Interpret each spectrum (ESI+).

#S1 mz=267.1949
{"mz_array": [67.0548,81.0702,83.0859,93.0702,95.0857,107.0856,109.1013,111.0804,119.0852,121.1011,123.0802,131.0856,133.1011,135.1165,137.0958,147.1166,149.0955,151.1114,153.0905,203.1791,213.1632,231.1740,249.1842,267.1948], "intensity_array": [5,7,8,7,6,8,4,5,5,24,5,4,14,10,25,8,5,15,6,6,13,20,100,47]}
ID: Level 3: related to FA 18:2;O, with -C2H6 (-30.0470 Da). Formula C16H26O3, [M+H]+. The scaffold is a hypothesis. Retention time: 10.5 min.
Peaks: 67.0548 C5H7+ | 81.0702 C6H9+ (C10H18O3 lost) | 83.0859 C6H11+ (C10H16O3 lost) | 93.0702 C7H9+ (C9H18O3 lost) | 95.0857 C7H11+ (C9H16O3 lost) | 107.0856 C8H11+ (C8H16O3 lost) | 109.1013 C8H13+ (C8H14O3 lost) | 111.0804 C7H11O+ (C9H16O2 lost) | 119.0852 C9H11+ (C7H16O3 lost) | 121.1011 C9H13+ (C7H14O3 lost) | 123.0802 C8H11O+ (C8H16O2 lost) | 131.0856 C10H11+ (C6H16O3 lost) | 133.1011 C10H13+ (C6H14O3 lost) | 135.1165 C10H15+ (C6H12O3 lost) | 137.0958 C9H13O+ (C7H14O2 lost) | 147.1166 C11H15+ (C5H12O3 lost) | 149.0955 C10H13O+ (C6H14O2 lost) | 151.1114 C10H15O+ (C6H12O2 lost) | 203.1791 C15H23+ (CH2O2 + H2O lost) | 213.1632 C16H21+ (3 H2O lost) | 231.1740 C16H23O+ (2 H2O lost) | 249.1842 C16H25O2+ (H2O lost) | 267.1948 C16H27O3+ (precursor)

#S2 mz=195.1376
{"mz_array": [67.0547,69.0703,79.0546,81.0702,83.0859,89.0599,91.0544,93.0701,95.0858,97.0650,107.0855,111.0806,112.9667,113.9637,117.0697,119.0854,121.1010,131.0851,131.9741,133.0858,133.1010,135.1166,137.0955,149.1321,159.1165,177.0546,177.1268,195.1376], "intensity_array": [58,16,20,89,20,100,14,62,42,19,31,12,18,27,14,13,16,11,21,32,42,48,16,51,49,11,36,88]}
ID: Ion formula C12H19O2+; adduct and structure open. Retention time: 10.5 min.
Peaks: 67.0547 C5H7+ (C7H12O2 lost) | 69.0703 C5H9+ (C7H10O2 lost) | 79.0546 C6H7+ (C6H12O2 lost) | 81.0702 C6H9+ (C6H10O2 lost) | 83.0859 C6H11+ (C6H8O2 lost) | 91.0544 C7H7+ (C5H12O2 lost) | 93.0701 C7H9+ (C5H10O2 lost) | 95.0858 C7H11+ (C5H8O2 lost) | 97.0650 C6H9O+ (C6H10O lost) | 107.0855 C8H11+ (C4H8O2 lost) | 111.0806 C7H11O+ (C5H8O lost) | 117.0697 C9H9+ (C3H10O2 lost) | 119.0854 C9H11+ (C3H8O2 lost) | 121.1010 C9H13+ (C3H6O2 lost) | 131.0851 C10H11+ (C2H8O2 lost) | 133.1010 C10H13+ (C2H6O2 lost) | 135.1166 C10H15+ (C2H4O2 lost) | 137.0955 C9H13O+ (C3H6O lost) | 149.1321 C11H17+ (CH2O2 lost) | 159.1165 C12H15+ (2 H2O lost) | 177.1268 C12H17O+ (H2O lost) | 195.1376 C12H19O2+ (precursor)

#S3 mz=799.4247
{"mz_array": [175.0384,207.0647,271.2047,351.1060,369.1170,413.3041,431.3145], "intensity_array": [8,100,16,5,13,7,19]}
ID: Unassigned. Retention time: 10.5 min.

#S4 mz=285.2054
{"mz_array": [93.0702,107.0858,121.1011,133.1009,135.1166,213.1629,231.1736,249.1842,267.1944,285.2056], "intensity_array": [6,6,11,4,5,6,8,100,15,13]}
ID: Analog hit: FA 18:2;O3 | [M+H-H2O]+ | delta -26.0157 | -C2H2. That gives C16H29O4+. The link is tentative. Retention time: 10.5 min.
Peaks: 93.0702 C7H9+ (C9H20O4 lost) | 107.0858 C8H11+ (C8H18O4 lost) | 121.1011 C9H13+ (C7H16O4 lost) | 133.1009 C10H13+ (C6H16O4 lost) | 135.1166 C10H15+ (C6H14O4 lost) | 213.1629 C16H21+ (H8O4 lost) | 231.1736 C16H23O+ (3 H2O lost) | 249.1842 C16H25O2+ (2 H2O lost) | 267.1944 C16H27O3+ (H2O lost) | 285.2056 C16H29O4+ (precursor)

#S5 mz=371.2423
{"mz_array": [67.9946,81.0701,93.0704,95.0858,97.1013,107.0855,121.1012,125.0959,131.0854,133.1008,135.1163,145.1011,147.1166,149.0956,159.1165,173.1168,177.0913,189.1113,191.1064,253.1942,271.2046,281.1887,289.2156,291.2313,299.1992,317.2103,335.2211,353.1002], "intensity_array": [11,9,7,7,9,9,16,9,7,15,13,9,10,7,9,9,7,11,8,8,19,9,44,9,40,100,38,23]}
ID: Likely formula C20H34O6 ([M+H]+, ion C20H35O6+). Retention time: 10.6 min.
Chance of each structure for C20H34O6 [M+H]+: 0.08 20-hydroxy prostaglandin E1, O=C(O)CCCCCCC1C(=O)CC(O)C1C=CC(O)CCCCCO | 0.06 19-hydroxyprostaglandin H1, CC(O)CCCC(O)C=CC1C2CC(OO2)C1CCCCCCC(=O)O | 0.04 19R-Hydroxy-PGE1, CC(O)CCCC(O)C=CC1C(O)CC(=O)C1CCCCCCC(=O)O | 0.82 not listed
Peaks: 81.0701 C6H9+ | 93.0704 C7H9+ | 95.0858 C7H11+ | 97.1013 C7H13+ | 107.0855 C8H11+ | 121.1012 C9H13+ | 125.0959 C8H13O+ | 131.0854 C10H11+ | 133.1008 C10H13+ | 135.1163 C10H15+ | 145.1011 C11H13+ | 147.1166 C11H15+ | 149.0956 C10H13O+ | 159.1165 C12H15+ | 173.1168 C9H17O3+ (C11H18O3 lost) | 177.0913 C11H13O2+ (C9H22O4 lost) | 189.1113 C9H17O4+ (C11H18O2 lost) | 191.1064 C12H15O2+ (C8H20O4 lost) | 253.1942 C19H25+ (CH10O6 lost) | 271.2046 C19H27O+ (CH8O5 lost) | 281.1887 C20H25O+ (H10O5 lost) | 289.2156 C19H29O2+ (CH6O4 lost) | 291.2313 C19H31O2+ (CH4O4 lost) | 299.1992 C20H27O2+ (H8O4 lost) | 317.2103 C20H29O3+ (3 H2O lost) | 335.2211 C20H31O4+ (2 H2O lost)

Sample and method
Organism or sample type: Solanum argenteum
Instrument: Q Exactive Plus
Preparation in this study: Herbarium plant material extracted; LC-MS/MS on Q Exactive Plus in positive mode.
Material: herbarium plant specimen
Method: positive mode, Q Exactive Plus
Project: RFA Herbarium Solanum samples 2018
